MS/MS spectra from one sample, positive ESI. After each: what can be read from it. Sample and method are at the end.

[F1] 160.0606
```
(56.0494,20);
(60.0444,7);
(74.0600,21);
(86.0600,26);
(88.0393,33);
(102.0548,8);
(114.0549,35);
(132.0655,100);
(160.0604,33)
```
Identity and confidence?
Composition C6H10NO4+; not identified further. Likely class: Carboxylic acids and derivatives.
Annotated peaks: 56.0494 C3H6N+ (C3H4O4 lost); 60.0444 C2H6NO+ (C4H4O3 lost); 74.0600 C3H8NO+ (C3H2O3 lost); 86.0600 C4H8NO+ (C2H2O3 lost); 88.0393 C3H6NO2+ (C3H4O2 lost); 102.0548 C4H8NO2+ (C2H2O2 lost); 114.0549 C5H8NO2+ (CH2O2 lost); 132.0655 C5H10NO3+ (CO lost); 160.0604 precursor
Structure candidates, most likely first: N-(2-hydroxyethyl)iminodiacetic acid, O=C(O)CN(CCO)CC(=O)O as [M+H-H2O]+, p=0.30; 2-(2-oxomorpholin-4-yl)acetic acid, O=C(O)CN1CCOC(=O)C1 as [M+H]+, p=0.16; 4-(2-hydroxyethyl)morpholine-2,5-dione, O=C1CN(CCO)C(=O)CO1 as [M+H]+, p=0.04; O=C1CN(CCO)CC(=O)O1 as [M+H]+ (in silico), p=0.03; none of these, p=0.47

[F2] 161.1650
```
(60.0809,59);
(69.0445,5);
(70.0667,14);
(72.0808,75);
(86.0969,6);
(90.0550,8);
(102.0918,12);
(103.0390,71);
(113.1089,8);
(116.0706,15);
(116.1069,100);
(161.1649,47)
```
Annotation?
Composition C8H21N2O+; not identified further.
Annotated peaks: 60.0809 C3H10N+ (C5H11NO lost); 72.0808 C4H10N+ (C4H11NO lost); 86.0969 C5H12N+ (C3H9NO lost); 102.0918 C5H12NO+ (C3H9N lost); 116.1069 C6H14NO+ (C2H7N lost); 161.1649 precursor
Structure candidates, most likely first: 2-[2-(dimethylamino)ethoxy]-N,N-dimethylethanamine, CN(C)CCOCCN(C)C as [M+H]+, p=0.08; CCNCC(O)C[N+](C)(C)C as [M]+ (in silico), p=0.03; none of these, p=0.89

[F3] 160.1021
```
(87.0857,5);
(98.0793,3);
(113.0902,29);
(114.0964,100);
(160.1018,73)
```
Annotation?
Unknown.

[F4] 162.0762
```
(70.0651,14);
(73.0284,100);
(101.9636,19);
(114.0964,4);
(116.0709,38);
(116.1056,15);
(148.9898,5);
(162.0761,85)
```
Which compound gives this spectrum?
Composition C6H12NO4+; not identified further.
Annotated peaks: 70.0651 C4H8N+ (C2H4O4 lost); 73.0284 C3H5O2+ (C3H7NO2 lost); 116.0709 C5H10NO2+ (CH2O2 lost); 162.0761 precursor

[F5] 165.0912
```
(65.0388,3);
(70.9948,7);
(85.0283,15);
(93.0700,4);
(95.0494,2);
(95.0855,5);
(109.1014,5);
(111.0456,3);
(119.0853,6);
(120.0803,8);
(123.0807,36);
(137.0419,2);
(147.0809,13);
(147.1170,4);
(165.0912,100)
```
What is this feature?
Level 4: C10H13O2+.
Annotated peaks: 65.0388 C5H5+ (C5H8O2 lost); 85.0283 C4H5O2+ (C6H8 lost); 93.0700 C7H9+ (C3H4O2 lost); 95.0494 C6H7O+ (C4H6O lost); 95.0855 C7H11+ (C3H2O2 lost); 109.1014 C8H13+ (C2O2 lost); 119.0853 C9H11+ (CH2O2 lost); 123.0807 C8H11O+ (C2H2O lost); 147.0809 C10H11O+ (H2O lost); 165.0912 precursor

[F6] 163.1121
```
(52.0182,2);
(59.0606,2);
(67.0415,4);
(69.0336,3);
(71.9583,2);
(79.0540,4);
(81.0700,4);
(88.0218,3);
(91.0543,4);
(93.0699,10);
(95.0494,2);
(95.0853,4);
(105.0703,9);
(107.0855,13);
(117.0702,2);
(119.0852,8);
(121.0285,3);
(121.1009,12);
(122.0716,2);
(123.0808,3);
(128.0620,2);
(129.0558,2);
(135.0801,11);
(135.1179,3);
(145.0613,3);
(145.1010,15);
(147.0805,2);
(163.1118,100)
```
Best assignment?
Composition C11H15O+; not identified further.
Annotated peaks: 69.0336 C4H5O+ (C7H10 lost); 79.0540 C6H7+ (C5H8O lost); 81.0700 C6H9+ (C5H6O lost); 91.0543 C7H7+ (C4H8O lost); 93.0699 C7H9+ (C4H6O lost); 95.0494 C6H7O+ (C5H8 lost); 95.0853 C7H11+ (C4H4O lost); 105.0703 C8H9+ (C3H6O lost); 107.0855 C8H11+ (C3H4O lost); 117.0702 C9H9+ (C2H6O lost); 119.0852 C9H11+ (C2H4O lost); 121.1009 C9H13+ (C2H2O lost); 122.0716 C8H10O+•; 123.0808 C8H11O+ (C3H4 lost); 135.0801 C9H11O+ (C2H4 lost); 145.1010 C11H13+ (H2O lost); 147.0805 C10H11O+ (CH4 lost); 163.1118 precursor

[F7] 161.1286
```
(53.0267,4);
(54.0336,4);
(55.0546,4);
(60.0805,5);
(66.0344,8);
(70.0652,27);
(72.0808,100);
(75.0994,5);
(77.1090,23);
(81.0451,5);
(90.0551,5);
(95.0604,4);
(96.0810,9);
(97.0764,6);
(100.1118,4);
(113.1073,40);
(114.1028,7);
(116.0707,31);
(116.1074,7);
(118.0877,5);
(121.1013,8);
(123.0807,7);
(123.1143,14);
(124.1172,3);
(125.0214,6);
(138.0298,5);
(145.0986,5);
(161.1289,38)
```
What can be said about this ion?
Composition C7H17N2O2+; not identified further.
Annotated peaks: 60.0805 C3H10N+ (C4H7NO2 lost); 66.0344 C4H4N+ (C3H13NO2 lost); 70.0652 C4H8N+ (C3H9NO2 lost); 72.0808 C4H10N+ (C3H7NO2 lost); 81.0451 C4H5N2+ (C3H12O2 lost); 90.0551 C3H8NO2+ (C4H9N lost); 95.0604 C5H7N2+ (C2H10O2 lost); 96.0810 C6H10N+ (CH7NO2 lost); 97.0764 C5H9N2+ (C2H8O2 lost); 113.1073 C6H13N2+ (CH4O2 lost); 116.0707 C5H10NO2+ (C2H7N lost); 116.1074 C6H14NO+ (CH3NO lost); 161.1289 precursor

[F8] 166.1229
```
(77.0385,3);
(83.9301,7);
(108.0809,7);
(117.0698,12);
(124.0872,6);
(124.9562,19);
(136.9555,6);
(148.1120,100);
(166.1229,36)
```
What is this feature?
Composition C10H16NO+; not identified further.
Annotated peaks: 108.0809 C7H10N+ (C3H6O lost); 117.0698 C9H9+ (CH7NO lost); 148.1120 C10H14N+ (H2O lost); 166.1229 precursor

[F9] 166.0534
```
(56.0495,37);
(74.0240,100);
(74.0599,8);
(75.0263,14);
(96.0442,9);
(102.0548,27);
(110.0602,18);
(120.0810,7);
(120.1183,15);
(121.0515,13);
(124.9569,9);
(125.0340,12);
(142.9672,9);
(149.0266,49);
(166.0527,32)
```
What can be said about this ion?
Level 3: C5H11NO3S | [M+H]+ | Methionine sulfoxide or isomer | CS(=O)CCC(N)C(=O)O. (Carboxylic acids and derivatives). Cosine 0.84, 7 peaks.
Annotated peaks: 56.0495 C3H6N+ (C2H6O3S lost); 74.0240 C2H4NO2+ (C3H8OS lost); 74.0599 C3H8NO+ (C2H4O2S lost); 102.0548 C4H8NO2+ (CH4OS lost); 149.0266 C5H9O3S+ (NH3 lost); 166.0527 precursor

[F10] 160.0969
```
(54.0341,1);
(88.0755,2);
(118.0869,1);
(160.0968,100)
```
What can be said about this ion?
C7H14NO3+; most likely C7H13NO3 as [M+H]+. No structure assigned.
Annotated peaks: 54.0341 C3H4N+ (C4H10O3 lost); 88.0755 C4H10NO+ (C3H4O2 lost); 118.0869 C5H12NO2+ (C2H2O lost); 160.0968 precursor

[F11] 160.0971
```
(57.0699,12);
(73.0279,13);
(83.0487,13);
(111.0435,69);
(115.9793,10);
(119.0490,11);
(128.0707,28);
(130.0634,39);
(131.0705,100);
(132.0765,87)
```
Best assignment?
Composition C7H14NO3+; not identified further.
Annotated peaks: 57.0699 C4H9+ (C3H5NO3 lost); 73.0279 C3H5O2+ (C4H9NO lost); 83.0487 C5H7O+ (C2H7NO2 lost); 111.0435 C6H7O2+ (CH7NO lost); 128.0707 C6H10NO2+ (CH4O lost); 131.0705 C6H11O3+ (CH3N lost)
Structure candidates, most likely first: (3-amino-6-methoxy-3,6-dihydro-2H-pyran-2-yl)methanol, COC1C=CC(N)C(CO)O1 as [M+H]+, p=0.12; 2-methoxy-6-methyl-2H-pyran-5-one, COC1C=CC(=O)C(C)O1 as [M+NH4]+, p=0.03; none of these, p=0.85

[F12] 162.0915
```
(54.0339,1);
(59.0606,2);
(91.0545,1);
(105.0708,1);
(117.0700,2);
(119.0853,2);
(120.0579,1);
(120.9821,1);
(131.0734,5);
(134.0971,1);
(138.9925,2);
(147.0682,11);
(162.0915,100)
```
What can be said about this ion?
C10H12NO+; most likely C10H11NO as [M+H]+. No structure assigned.
Annotated peaks: 54.0339 C3H4N+ (C7H8O lost); 91.0545 C7H7+ (C3H5NO lost); 117.0700 C9H9+ (CH3NO lost); 119.0853 C9H11+ (HNCO lost); 120.0579 C8H8O+•; 131.0734 C9H9N+•; 134.0971 C9H12N+ (CO lost); 147.0682 C9H9NO+•; 162.0915 precursor
Structure candidates for C10H11NO [M+H]+, most likely first: 5-methoxy-2-methyl-1H-indole, COc1ccc2[nH]c(C)cc2c1, p=0.11; 3,4-dimethyl-1H-indol-7-ol, Cc1ccc(O)c2[nH]cc(C)c12, p=0.09; 4-but-1-en-3-ynyl-1-methoxy-2H-pyridine, C#CC=CC1=CCN(OC)C=C1, p=0.08; 6-methoxy-3-methyl-1H-indole, COc1ccc2c(C)c[nH]c2c1, p=0.04; none of these, p=0.68

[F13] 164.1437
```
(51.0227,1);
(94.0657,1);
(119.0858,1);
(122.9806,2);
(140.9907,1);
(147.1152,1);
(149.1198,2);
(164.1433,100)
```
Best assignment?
C11H18N+; most likely C11H17N as [M+H]+. No structure assigned.
Annotated peaks: 51.0227 C4H3+ (C7H15N lost); 94.0657 C6H8N+ (C5H10 lost); 119.0858 C9H11+ (C2H7N lost); 149.1198 C10H15N+•; 164.1433 precursor
Structure candidates for C11H17N [M+H]+, most likely first: (2,3,4,6-tetramethylphenyl)methanamine, Cc1cc(C)c(CN)c(C)c1C, p=0.20; 4-ethenyl-3-ethylidene-5-methylhexa-1,4-dien-2-amine, C=CC(C(=CC)C(=C)N)=C(C)C, p=0.07; 3-methyl-2-(3-methylbut-1-en-2-yl)penta-2,4-dien-1-imine, C=CC(C)=C(C=N)C(=C)C(C)C, p=0.05; none of these, p=0.68

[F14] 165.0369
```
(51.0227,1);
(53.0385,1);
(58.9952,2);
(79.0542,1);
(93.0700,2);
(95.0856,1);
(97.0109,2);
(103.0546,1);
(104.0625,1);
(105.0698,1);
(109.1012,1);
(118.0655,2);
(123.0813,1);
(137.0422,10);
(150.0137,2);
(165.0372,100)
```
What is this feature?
Best ion formula, uncertain: C9H9OS+.
Annotated peaks: 51.0227 C4H3+ (C5H6OS lost); 53.0385 C4H5+ (C5H4OS lost); 58.9952 C2H3S+ (C7H6O lost); 79.0542 C6H7+ (C3H2OS lost); 93.0700 C7H9+ (C2OS lost); 97.0109 C5H5S+ (C4H4O lost); 103.0546 C8H7+ (CH2OS lost); 105.0698 C8H9+ (COS lost); 137.0422 C8H9S+ (CO lost); 150.0137 C8H6OS+•; 165.0372 precursor

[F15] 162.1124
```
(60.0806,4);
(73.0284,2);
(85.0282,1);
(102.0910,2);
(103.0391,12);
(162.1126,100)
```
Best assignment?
Composition C7H16NO3+; not identified further.
Annotated peaks: 60.0806 C3H10N+ (C4H6O3 lost); 73.0284 C3H5O2+ (C4H11NO lost); 85.0282 C4H5O2+ (C3H11NO lost); 102.0910 C5H12NO+ (C2H4O2 lost); 103.0391 C4H7O3+ (C3H9N lost); 162.1126 precursor

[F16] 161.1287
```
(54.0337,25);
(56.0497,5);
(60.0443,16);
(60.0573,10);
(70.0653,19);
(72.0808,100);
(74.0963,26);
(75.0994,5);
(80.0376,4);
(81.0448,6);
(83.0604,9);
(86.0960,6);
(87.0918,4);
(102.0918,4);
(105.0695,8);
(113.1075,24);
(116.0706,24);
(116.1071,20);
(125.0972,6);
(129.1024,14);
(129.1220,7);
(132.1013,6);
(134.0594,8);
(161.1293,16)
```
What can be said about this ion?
Composition C7H17N2O2+; not identified further.
Annotated peaks: 54.0337 C3H4N+ (C4H13NO2 lost); 56.0497 C3H6N+ (C4H11NO2 lost); 60.0443 C2H6NO+ (C5H11NO lost); 70.0653 C4H8N+ (C3H9NO2 lost); 72.0808 C4H10N+ (C3H7NO2 lost); 74.0963 C4H12N+ (C3H5NO2 lost); 81.0448 C4H5N2+ (C3H12O2 lost); 83.0604 C4H7N2+ (C3H10O2 lost); 86.0960 C5H12N+ (C2H5NO2 lost); 102.0918 C5H12NO+ (C2H5NO lost); 113.1075 C6H13N2+ (CH4O2 lost); 116.0706 C5H10NO2+ (C2H7N lost); 116.1071 C6H14NO+ (CH3NO lost); 129.1024 C6H13N2O+ (CH4O lost); 132.1013 C6H14NO2+ (CH3N lost); 161.1293 precursor

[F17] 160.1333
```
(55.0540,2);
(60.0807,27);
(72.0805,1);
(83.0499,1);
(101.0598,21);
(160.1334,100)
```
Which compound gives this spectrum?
Composition C8H18NO2+; not identified further.
Annotated peaks: 55.0540 C4H7+ (C4H11NO2 lost); 60.0807 C3H10N+ (C5H8O2 lost); 72.0805 C4H10N+ (C4H8O2 lost); 83.0499 C5H7O+ (C3H11NO lost); 101.0598 C5H9O2+ (C3H9N lost); 160.1334 precursor

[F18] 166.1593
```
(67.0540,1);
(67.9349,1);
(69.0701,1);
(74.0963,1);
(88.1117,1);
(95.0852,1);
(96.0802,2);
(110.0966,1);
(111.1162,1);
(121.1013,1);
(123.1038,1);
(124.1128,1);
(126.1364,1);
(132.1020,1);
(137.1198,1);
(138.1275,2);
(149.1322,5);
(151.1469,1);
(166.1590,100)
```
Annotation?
C11H20N+; most likely C11H19N as [M+H]+. No structure assigned.
Annotated peaks: 67.0540 C5H7+ (C6H13N lost); 69.0701 C5H9+ (C6H11N lost); 74.0963 C4H12N+ (C7H8 lost); 88.1117 C5H14N+ (C6H6 lost); 95.0852 C7H11+ (C4H9N lost); 96.0802 C6H10N+ (C5H10 lost); 110.0966 C7H12N+ (C4H8 lost); 111.1162 C8H15+ (C3H5N lost); 121.1013 C9H13+ (C2H7N lost); 124.1128 C8H14N+ (C3H6 lost); 138.1275 C9H16N+ (C2H4 lost); 149.1322 C11H17+ (NH3 lost); 166.1590 precursor
Structure candidates for C11H19N [M+H]+, most likely first: undec-8-enenitrile, CCC=CCCCCCCC#N, p=0.20; none of these, p=0.80

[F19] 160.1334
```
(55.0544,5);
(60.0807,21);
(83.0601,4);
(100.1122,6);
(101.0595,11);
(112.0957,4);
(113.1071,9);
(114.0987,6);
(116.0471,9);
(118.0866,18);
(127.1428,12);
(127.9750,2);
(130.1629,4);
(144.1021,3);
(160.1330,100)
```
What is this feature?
Composition C8H18NO2+; not identified further.
Annotated peaks: 55.0544 C4H7+ (C4H11NO2 lost); 60.0807 C3H10N+ (C5H8O2 lost); 100.1122 C6H14N+ (C2H4O2 lost); 101.0595 C5H9O2+ (C3H9N lost); 118.0866 C5H12NO2+ (C3H6 lost); 144.1021 C7H14NO2+ (CH4 lost); 160.1330 precursor

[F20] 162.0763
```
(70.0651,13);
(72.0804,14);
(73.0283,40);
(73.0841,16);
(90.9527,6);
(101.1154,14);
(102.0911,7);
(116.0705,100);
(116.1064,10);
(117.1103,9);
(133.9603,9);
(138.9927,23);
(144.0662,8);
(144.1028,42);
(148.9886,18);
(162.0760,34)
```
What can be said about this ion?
C6H12NO4+; most likely C6H11NO4 as [M+H]+. No structure assigned. Likely class: Carboxylic acids and derivatives.
Annotated peaks: 70.0651 C4H8N+ (C2H4O4 lost); 72.0804 C4H10N+ (C2H2O4 lost); 73.0283 C3H5O2+ (C3H7NO2 lost); 116.0705 C5H10NO2+ (CH2O2 lost); 144.0662 C6H10NO3+ (H2O lost); 162.0760 precursor
Structure candidates for C6H11NO4 [M+H]+, most likely first: CC(CC(N)C(=O)O)C(=O)O, p=0.13; 3-hydroxy-2-(2-oxopropylamino)propanoic acid, CC(=O)CNC(CO)C(=O)O, p=0.05; none of these, p=0.82

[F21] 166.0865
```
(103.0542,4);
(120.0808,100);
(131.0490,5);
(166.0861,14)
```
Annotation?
Best structure, with high confidence: Phenylalanine, NC(Cc1ccccc1)C(=O)O (C9H11NO2, [M+H]+). Likely class: Carboxylic acids and derivatives.
Annotated peaks: 103.0542 C8H7+ (CH5NO2 lost); 120.0808 C8H10N+ phenylalanine immonium; 131.0490 C9H7O+ (H2O + NH3 lost); 166.0861 precursor
Structure candidates for C9H11NO2 [M+H]+, most likely first: Phenylalanine, NC(Cc1ccccc1)C(=O)O, p=0.94; none of these, p=0.06

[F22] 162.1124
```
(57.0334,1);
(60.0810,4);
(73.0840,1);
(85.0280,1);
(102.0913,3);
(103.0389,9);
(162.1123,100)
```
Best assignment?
Composition C7H16NO3+; not identified further.
Annotated peaks: 57.0334 C3H5O+ (C4H11NO2 lost); 60.0810 C3H10N+ (C4H6O3 lost); 85.0280 C4H5O2+ (C3H11NO lost); 102.0913 C5H12NO+ (C2H4O2 lost); 103.0389 C4H7O3+ (C3H9N lost); 162.1123 precursor
